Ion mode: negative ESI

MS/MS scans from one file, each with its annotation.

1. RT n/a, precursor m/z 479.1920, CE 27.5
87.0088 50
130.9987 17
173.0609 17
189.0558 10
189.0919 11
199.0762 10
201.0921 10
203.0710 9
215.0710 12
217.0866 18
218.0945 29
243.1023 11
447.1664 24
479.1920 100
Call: Ion C24H31O10-, likely [M-H]- of C24H32O10; structure open.
Fragment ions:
- 479.1920 = C24H31O10- (precursor)
- 447.1664 = C23H27O9- (loss of CH4O)
- 243.1023 = C15H15O3-
- 218.0945 = C13H14O3-•
- 217.0866 = C13H13O3-
- 215.0710 = C13H11O3-
- 203.0710 = C12H11O3-
- 201.0921 = C13H13O2-
- 199.0762 = C13H11O2-
- 189.0919 = C12H13O2-
- 189.0558 = C11H9O3-
- 173.0609 = C11H9O2-
- 130.9987 = C4H3O5-
- 87.0088 = C3H3O3-

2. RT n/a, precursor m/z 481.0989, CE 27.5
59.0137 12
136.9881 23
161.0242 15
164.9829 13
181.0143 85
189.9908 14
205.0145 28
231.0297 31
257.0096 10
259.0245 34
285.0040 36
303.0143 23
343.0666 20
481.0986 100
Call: Ion C21H21O13-, likely [M-H]- of C21H22O13; structure open.
Fragment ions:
- 481.0986 = C21H21O13- (precursor)
- 343.0666 = C14H15O10- (loss of C7H6O3)
- 259.0245 = C13H7O6-
- 231.0297 = C12H7O5-
- 181.0143 = C8H5O5-
- 161.0242 = C9H5O3-
- 59.0137 = C2H3O2-

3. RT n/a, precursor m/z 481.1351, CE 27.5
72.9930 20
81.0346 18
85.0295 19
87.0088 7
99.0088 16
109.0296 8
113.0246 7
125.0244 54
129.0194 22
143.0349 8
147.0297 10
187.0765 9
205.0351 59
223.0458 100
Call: Ion C22H25O12-, likely [M-H]- of C22H26O12; structure open.
Fragment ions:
- 223.0458 = C7H11O8-
- 205.0351 = C7H9O7-
- 187.0765 = C12H11O2-
- 147.0297 = C5H7O5-
- 143.0349 = C6H7O4-
- 129.0194 = C5H5O4-
- 125.0244 = C6H5O3-
- 113.0246 = C5H5O3-
- 109.0296 = C6H5O2-
- 99.0088 = C4H3O3-
- 87.0088 = C3H3O3-
- 85.0295 = C4H5O2-
- 81.0346 = C5H5O-
- 72.9930 = C2HO3-

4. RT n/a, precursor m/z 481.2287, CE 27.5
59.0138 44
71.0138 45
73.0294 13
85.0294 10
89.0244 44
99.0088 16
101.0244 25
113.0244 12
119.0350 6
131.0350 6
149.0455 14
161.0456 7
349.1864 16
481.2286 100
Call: Composition C21H37O12-; not identified further.
Fragment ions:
- 481.2286 = C21H37O12- (precursor)
- 349.1864 = C16H29O8- (loss of C5H8O4)
- 161.0456 = C6H9O5-
- 149.0455 = C5H9O5-
- 131.0350 = C5H7O4-
- 119.0350 = C4H7O4-
- 113.0244 = C5H5O3-
- 101.0244 = C4H5O3-
- 99.0088 = C4H3O3-
- 89.0244 = C3H5O3-
- 85.0294 = C4H5O2-
- 73.0294 = C3H5O2-
- 71.0138 = C3H3O2-
- 59.0138 = C2H3O2-

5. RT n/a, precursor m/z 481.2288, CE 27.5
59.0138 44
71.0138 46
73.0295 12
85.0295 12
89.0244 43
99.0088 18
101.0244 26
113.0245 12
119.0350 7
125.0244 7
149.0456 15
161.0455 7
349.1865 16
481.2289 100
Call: Composition C21H37O12-; not identified further.
Fragment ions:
- 481.2289 = C21H37O12- (precursor)
- 349.1865 = C16H29O8- (loss of C5H8O4)
- 161.0455 = C6H9O5-
- 149.0456 = C5H9O5-
- 125.0244 = C6H5O3-
- 119.0350 = C4H7O4-
- 113.0245 = C5H5O3-
- 101.0244 = C4H5O3-
- 99.0088 = C4H3O3-
- 89.0244 = C3H5O3-
- 85.0295 = C4H5O2-
- 73.0295 = C3H5O2-
- 71.0138 = C3H3O2-
- 59.0138 = C2H3O2-

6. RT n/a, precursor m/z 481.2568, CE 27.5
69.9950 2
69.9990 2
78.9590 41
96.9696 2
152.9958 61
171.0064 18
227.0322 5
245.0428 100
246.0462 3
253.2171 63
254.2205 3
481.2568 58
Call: lysophosphatidylglycerol; LPG 16:1; C22H43O9P; [M-H]-.
Fragment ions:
- 481.2568 = C22H42O9P- (precursor)
- 253.2171 = C16H29O2-
- 245.0428 = C6H14O8P-
- 227.0322 = C6H12O7P-
- 171.0064 = C3H8O6P-
- 152.9958 = C3H6O5P-
- 78.9590 = O3P-

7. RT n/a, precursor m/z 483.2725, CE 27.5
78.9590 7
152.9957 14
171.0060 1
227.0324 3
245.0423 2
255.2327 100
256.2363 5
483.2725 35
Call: Fragments are those of a lysophosphatidylglycerol. Mass fits LPG 16:0, C22H45O9P, as [M-H]-. Branching and the place of the chain on the backbone are not determined.
Fragment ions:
- 483.2725 = C22H44O9P- (precursor)
- 255.2327 = C16H31O2-
- 152.9957 = C3H6O5P-
- 78.9590 = O3P-

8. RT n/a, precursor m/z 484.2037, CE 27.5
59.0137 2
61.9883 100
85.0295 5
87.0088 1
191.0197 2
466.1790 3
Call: The ion is best explained as C19H34NO13-.
Fragment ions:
- 85.0295 = C4H5O2-
